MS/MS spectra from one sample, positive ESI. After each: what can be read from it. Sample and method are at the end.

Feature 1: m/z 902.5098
67.0550 40 C5H7+
69.0706 11 C5H9+
79.0548 40 C6H7+
81.0705 43 C6H9+
83.0861 9 C6H11+
91.0547 21 C7H7+
93.0704 46 C7H9+
95.0497 10 C6H7O+
95.0860 46 C7H11+
105.0703 16 C8H9+
107.0495 9 C7H7O+
107.0859 31 C8H11+
109.1014 14 C8H13+
119.0857 15 C9H11+
121.1013 17 C9H13+
135.1168 34 C10H15+
145.1010 22 C11H13+
163.1117 45 C11H15O+
227.1275 46 C12H19O4+
283.1537 61 C15H23O5+
335.2577 100 C21H35O3+
543.3676 96 C33H51O6+
Annotation: Likely formula C45H72O17 ([M+NH4]+, ion C45H76NO17+). CE 27.5.

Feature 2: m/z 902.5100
67.0550 48 C5H7+
79.0548 45 C6H7+
81.0341 16 C5H5O+
81.0705 55 C6H9+
83.0861 14 C6H11+
85.0290 22 C4H5O2+
91.0547 28 C7H7+
93.0703 56 C7H9+
95.0495 15 C6H7O+
95.0859 45 C7H11+
105.0702 20 C8H9+
107.0858 31 C8H11+
109.1014 18 C8H13+
119.0857 19 C9H11+
121.1012 27 C9H13+
135.1168 23 C10H15+
145.1010 21 C11H13+
163.1117 23 C11H15O+
261.2212 19 C18H29O+
283.1536 95 C15H23O5+
335.2576 100 C21H35O3+
543.3674 95 C33H51O6+
Annotation: Likely formula C45H72O17 ([M+NH4]+, ion C45H76NO17+). CE 27.5.

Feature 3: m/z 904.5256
67.0549 34 C5H7+
79.0548 30 C6H7+
81.0341 29 C5H5O+
81.0704 36 C6H9+
83.0860 14 C6H11+
85.0290 20 C4H5O2+
91.0547 23 C7H7+
93.0703 29 C7H9+
95.0496 18 C6H7O+
95.0859 25 C7H11+
105.0701 17 C8H9+
107.0857 15 C8H11+
119.0858 13 C9H11+
121.1014 14 C9H13+
147.1166 11 C11H15+
193.1219 24 C12H17O2+
211.1326 29 C12H19O3+
267.1587 11 C15H23O4+
285.1692 39 C15H25O5+
335.2575 67 C21H35O3+
527.3738 14 C33H51O5+
545.3827 100 C33H53O6+
Annotation: Likely formula C45H74O17 ([M+NH4]+, ion C45H78NO17+). CE 27.5.

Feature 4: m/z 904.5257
67.0550 50 C5H7+
79.0548 46 C6H7+
81.0341 50 C5H5O+
81.0705 40 C6H9+
83.0861 19 C6H11+
85.0289 31 C4H5O2+
91.0547 39 C7H7+
93.0703 46 C7H9+
95.0496 21 C6H7O+
95.0859 28 C7H11+
105.0701 29 C8H9+
107.0856 17 C8H11+
119.0859 23 C9H11+
121.1012 18 C9H13+
133.1013 15 C10H13+
175.1116 15 C12H15O+
193.1224 36 C12H17O2+
211.1330 64 C12H19O3+
267.1590 17 C15H23O4+
285.1694 74 C15H25O5+
335.2576 71 C21H35O3+
545.3829 100 C33H53O6+
Annotation: Likely formula C45H74O17 ([M+NH4]+, ion C45H78NO17+). CE 27.5.

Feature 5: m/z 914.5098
67.0550 16 C5H7+
69.0706 11 C5H9+
79.0548 23 C6H7+
81.0705 21 C6H9+
91.0547 26 C7H7+
93.0704 22 C7H9+
95.0496 9 C6H7O+
95.0860 13 C7H11+
97.0652 18 C6H9O+
105.0702 32 C8H9+
107.0495 8 C7H7O+
107.0858 9 C8H11+
117.0700 6 C9H9+
119.0856 15 C9H11+
131.0855 9 C10H11+
133.1012 16 C10H13+
145.1011 7 C11H13+
147.1168 12 C11H15+
275.2004 30 C18H27O2+
281.1745 22 C16H25O4+
349.2368 14 C21H33O4+
555.3674 100 C34H51O6+
Annotation: Likely formula C46H72O17 ([M+NH4]+, ion C46H76NO17+). CE 27.5.

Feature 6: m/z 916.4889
67.0550 14 C5H7+
69.0707 10 C5H9+
79.0549 14 C6H7+
81.0705 19 C6H9+
91.0548 18 C7H7+
93.0704 16 C7H9+
95.0860 10 C7H11+
97.0652 9 C6H9O+
105.0702 28 C8H9+
107.0494 8 C7H7O+
107.0859 8 C8H11+
117.0702 8 C9H9+
119.0857 13 C9H11+
131.0857 9 C10H11+
133.1012 16 C10H13+
145.1010 8 C11H13+
147.1169 6 C11H15+
163.1116 7 C11H15O+
275.2005 26 C18H27O2+
283.1537 19 C15H23O5+
349.2371 13 C21H33O4+
557.3469 100 C33H49O7+
Annotation: Likely formula C45H70O18 ([M+NH4]+, ion C45H74NO18+). CE 27.5.

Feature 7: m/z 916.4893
67.0550 14 C5H7+
69.0706 11 C5H9+
79.0548 14 C6H7+
81.0705 19 C6H9+
91.0547 22 C7H7+
93.0704 16 C7H9+
95.0496 6 C6H7O+
95.0859 11 C7H11+
97.0651 9 C6H9O+
105.0702 28 C8H9+
107.0493 8 C7H7O+
107.0859 9 C8H11+
117.0700 6 C9H9+
119.0857 18 C9H11+
131.0856 9 C10H11+
133.1011 16 C10H13+
145.1011 8 C11H13+
163.1118 6 C11H15O+
275.2005 23 C18H27O2+
283.1536 19 C15H23O5+
349.2367 12 C21H33O4+
557.3467 100 C33H49O7+
Annotation: Likely formula C45H70O18 ([M+NH4]+, ion C45H74NO18+). CE 27.5.

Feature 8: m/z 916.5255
67.0550 62 C5H7+
79.0548 95 C6H7+
81.0704 55 C6H9+
91.0547 95 C7H7+
93.0703 84 C7H9+
95.0497 23 C6H7O+
95.0860 38 C7H11+
105.0701 79 C8H9+
107.0858 31 C8H11+
119.0856 63 C9H11+
129.0699 25 C10H9+
133.1011 40 C10H13+
145.1011 25 C11H13+
147.1167 59 C11H15+
161.1324 31 C12H17+
171.1167 33 C13H15+
241.1946 29 C18H25+
259.2054 70 C18H27O+
281.1743 74 C16H25O4+
333.2418 45 C21H33O3+
539.3725 100 C34H51O5+
557.3835 36 C34H53O6+
Annotation: Likely formula C46H74O17 ([M+NH4]+, ion C46H78NO17+). CE 27.5.

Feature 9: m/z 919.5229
67.0551 1 C5H7+
69.0342 2 C4H5O+
73.0291 3 C3H5O2+
79.0551 1 C6H7+
81.0341 3 C5H5O+
81.0704 2 C6H9+
85.0291 5 C4H5O2+
91.0396 3 C3H7O3+
93.0707 1 C7H9+
97.0288 4 C5H5O2+
101.0238 2 C4H5O3+
127.0396 1 C6H7O3+
243.0832 2
283.1509 3 C13H24NaO5+
347.0945 2 C12H20NaO10+
405.1364 6 C15H26NaO11+
497.3099 5
501.2302 9 C22H38NaO11+
659.3608 5 C31H56NaO13+
663.2825 9 C28H48NaO16+
757.4702 3 C38H70NaO13+
919.5223 100 precursor
Annotation: Likely formula C44H80O18 ([M+Na]+, ion C44H80NaO18+). Likely class: Saccharolipids. CE 27.5.

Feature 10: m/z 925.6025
69.0706 5 C5H9+
79.0548 5 C6H7+
81.0705 54 C6H9+
99.0808 26 C6H11O+
105.0701 4 C8H9+
107.0859 7 C8H11+
109.1015 7 C8H13+
125.0962 14 C8H13O+
143.1066 11 C8H15O2+
145.1012 5 C11H13+
197.1324 5 C15H17+
225.1270 4 C16H17O+
265.1584 5 C19H21O+
283.1691 16 C19H23O2+
301.1795 100 C19H25O3+
303.1954 14 C19H27O3+
329.2103 9 C21H29O3+
353.2110 6 C23H29O3+
409.2735 24 C27H37O3+
427.2840 39 C27H39O4+
445.2946 10 C27H41O5+
463.3048 50 C27H43O6+
Annotation: The ion is C54H85O12+. Likely class: Steroids and steroid derivatives. CE 27.5.

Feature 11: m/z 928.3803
69.0342 5 C4H5O+
85.0290 9 C4H5O2+
137.0597 10 C8H9O2+
151.0754 6 C9H11O2+
161.0597 5 C10H9O2+
163.0754 6 C10H11O2+
167.0702 16 C9H11O3+
177.0909 32 C11H13O2+
193.0858 20 C11H13O3+
221.1165 10
249.0903 5 C17H13O2+
265.0857 7 C17H13O3+
293.1170 6 C19H17O3+
313.1064 8 C18H17O5+
327.1223 5 C19H19O5+
339.1223 35 C20H19O5+
341.1385 7 C20H21O5+
353.1377 6 C21H21O5+
359.1485 18 C20H23O6+
361.1649 5 C20H25O6+
371.1486 100 C21H23O6+
373.1644 12 C21H25O6+
Annotation: Likely formula C43H58O21 ([M+NH4]+, ion C43H62NO21+). Likely class: 2-arylbenzofuran flavonoids. CE 27.5.

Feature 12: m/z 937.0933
79.0185 8 C5H3O+
81.0341 4
125.0234 4
143.0339 9 C6H7O4+
153.0181 100 C7H5O4+
187.0387 4
215.0338 4 C12H7O4+
231.0285 13 C12H7O5+
255.0500 7 C11H11O7+
259.0236 20 C13H7O6+
273.0389 3
277.0340 50 C13H9O7+
289.0340 5 C14H9O7+
299.0183 11
301.0338 8 C15H9O7+
303.0132 12
315.0135 10
327.0133 8
328.9923 3
331.0082 5
345.0237 34 C16H9O9+
411.0342 7 C20H11O10+
Annotation: The ion is C41H29O26+. Likely class: Tannins. CE 27.5.

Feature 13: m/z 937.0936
79.0184 8 C5H3O+
125.0234 4 C6H5O3+
143.0338 9 C6H7O4+
153.0181 100 C7H5O4+
187.0386 4 C11H7O3+
215.0335 5 C12H7O4+
231.0286 12 C12H7O5+
255.0498 7 C11H11O7+
259.0235 20 C13H7O6+
271.0233 3
273.0385 4
277.0339 51 C13H9O7+
289.0335 5 C14H9O7+
299.0182 10
301.0336 8 C15H9O7+
303.0131 14
315.0133 9
327.0132 7
328.9920 4
331.0080 6
345.0236 34 C16H9O9+
411.0345 6 C20H11O10+
Annotation: The ion is C41H29O26+. Likely class: Tannins. CE 27.5.

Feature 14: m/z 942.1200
79.0184 9 C5H3O+
97.0288 2
125.0235 4
143.0338 10 C6H7O4+
153.0181 100 C7H5O4+
187.0386 2
203.0337 2
231.0286 8 C12H7O5+
247.0236 2
259.0236 12 C13H7O6+
275.0185 2
277.0340 26 C13H9O7+
303.0133 9
315.0137 2
435.0554 2
605.0754 3
925.0930 5 C40H29O26+ loss of NH3
Annotation: Likely formula C40H28O26 ([M+NH4]+, ion C40H32NO26+). Likely class: Tannins. CE 27.5.

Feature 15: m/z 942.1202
79.0185 9 C5H3O+
97.0288 2
107.0132 2
125.0234 5 C6H5O3+
143.0339 11 C6H7O4+
153.0181 100 C7H5O4+
203.0336 3
215.0338 2
231.0287 9 C12H7O5+
259.0236 13 C13H7O6+
275.0187 2
277.0340 27 C13H9O7+
303.0132 9
315.0134 2
605.0760 3
925.0933 6 C40H29O26+ loss of NH3
Annotation: Likely formula C40H28O26 ([M+NH4]+, ion C40H32NO26+). Likely class: Tannins. CE 27.5.

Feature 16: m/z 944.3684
89.0390 9 C7H5+
91.0548 6 C7H7+
103.0546 19 C8H7+
117.0336 25 C8H5O+
119.0495 5 C8H7O+
131.0491 34 C9H7O+
133.0284 18 C8H5O2+
133.0644 4 C9H9O+
137.0596 22 C8H9O2+
145.0283 62 C9H5O2+
149.0598 14 C9H9O2+
161.0596 8 C10H9O2+
163.0754 11 C10H11O2+
175.0386 5 C10H7O3+
177.0545 100 C10H9O3+
201.0543 11 C12H9O3+
277.0854 5 C18H13O3+
309.1118 5 C19H17O4+
325.1069 14 C19H17O5+
337.1070 5 C20H17O5+
355.1168 5 C20H19O6+
517.1845 5 C30H29O8+
Annotation: Likely formula C50H54O17 ([M+NH4]+, ion C50H58NO17+). CE 27.5.

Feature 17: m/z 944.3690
89.0390 12 C7H5+
103.0545 20 C8H7+
105.0702 12 C8H9+
117.0338 26 C8H5O+
131.0492 33 C9H7O+
133.0648 9 C9H9O+
137.0597 56 C8H9O2+
145.0284 59 C9H5O2+
149.0597 19 C9H9O2+
151.0389 15 C8H7O3+
161.0596 12 C10H9O2+
163.0755 13 C10H11O2+
177.0546 100 C10H9O3+
187.0751 9 C12H11O2+
201.0536 15
215.0688 11
265.0850 9
277.0851 12
309.1120 17 C19H17O4+
311.1271 10 C19H19O4+
337.1064 21 C20H17O5+
679.2543 9 C40H39O10+
Annotation: Likely formula C50H54O17 ([M+NH4]+, ion C50H58NO17+). CE 27.5.

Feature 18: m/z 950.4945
67.0550 100 C5H7+
69.0706 58 C5H9+
79.0549 86 C6H7+
81.0341 31 C5H5O+
81.0705 82 C6H9+
91.0547 77 C7H7+
93.0704 83 C7H9+
95.0496 35 C6H7O+
95.0860 54 C7H11+
105.0702 53 C8H9+
107.0858 48 C8H11+
109.1015 40 C8H13+
119.0857 44 C9H11+
133.1012 31 C10H13+
145.1011 36 C11H13+
163.1117 43 C11H15O+
275.2009 32 C18H27O2+
283.1538 94 C15H23O5+
291.1950 52 C18H27O3+
349.2370 47 C21H33O4+
437.2523 51 C24H37O7+
557.3466 69 C33H49O7+
Annotation: Likely formula C45H72O20 ([M+NH4]+, ion C45H76NO20+). CE 27.5.

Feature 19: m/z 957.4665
67.0550 3 C5H7+
69.0343 4 C4H5O+
73.0292 3 C3H5O2+
81.0342 3 C5H5O+
85.0291 7 C4H5O2+
91.0395 3 C3H7O3+
97.0289 5 C5H5O2+
301.0900 4 C11H18NaO8+
347.0939 9
363.0876 4 C21H15O6+
405.1364 7 C15H26NaO11+
463.1414 7 C17H28NaO13+
469.2054 5 C21H34NaO10+
481.2024 3 C31H29O5+
547.2311 3
631.2549 8
703.2712 5
713.3373 4
829.3832 8
871.3920 18 C40H64NaO19+ loss of C5H10O
939.4475 3
957.4647 100 precursor
Annotation: The ion is C45H74NaO20+. CE 27.5.
Structure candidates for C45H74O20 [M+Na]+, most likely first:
Ampeloside Bs1, CC1CCC2(OC1)OC1CC3C4CC(O)C5CC(OC6OC(CO)C(OC7OC(CO)C(O)C(OC8OC(CO)C(O)C(O)C8O)C7O)C(O)C6O)C(O)CC5(C)C4CCC3(C)C1C2C (0.10)
CC1CCC2(OC1)OC1C(O)C3C4CCC5CC(OC6OC(CO)C(OC7OC(CO)C(O)C(O)C7OC7OC(CO)C(O)C(O)C7O)C(O)C6O)C(O)CC5(C)C4CCC3(C)C1C2C (0.05)
other (0.85)

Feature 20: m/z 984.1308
79.0185 9 C5H3O+
81.0340 5 C5H5O+
139.0025 5
143.0338 10 C6H7O4+
153.0182 100 C7H5O4+
185.0079 5 C7H5O6+
187.0386 5 C11H7O3+
215.0338 5 C12H7O4+
231.0286 20 C12H7O5+
241.0135 4
259.0236 32 C13H7O6+
261.0390 7 C13H9O6+
275.0185 6 C13H7O7+
276.0259 4
277.0340 80 C13H9O7+
287.0185 6
303.0131 43
407.0032 5
427.0293 37 C20H11O11+
453.0085 78
485.0348 17 C22H13O13+
967.1028 6 C42H31O27+ loss of NH3
Annotation: Likely formula C42H30O27 ([M+NH4]+, ion C42H34NO27+). Likely class: Tannins. CE 27.5.

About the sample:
Study organism: Stachyurus yunnanensis
Instrument: Q Exactive
Data set: Reference metabolome of Stachyurus yunnanensis, several tissues, redundant spectra removed
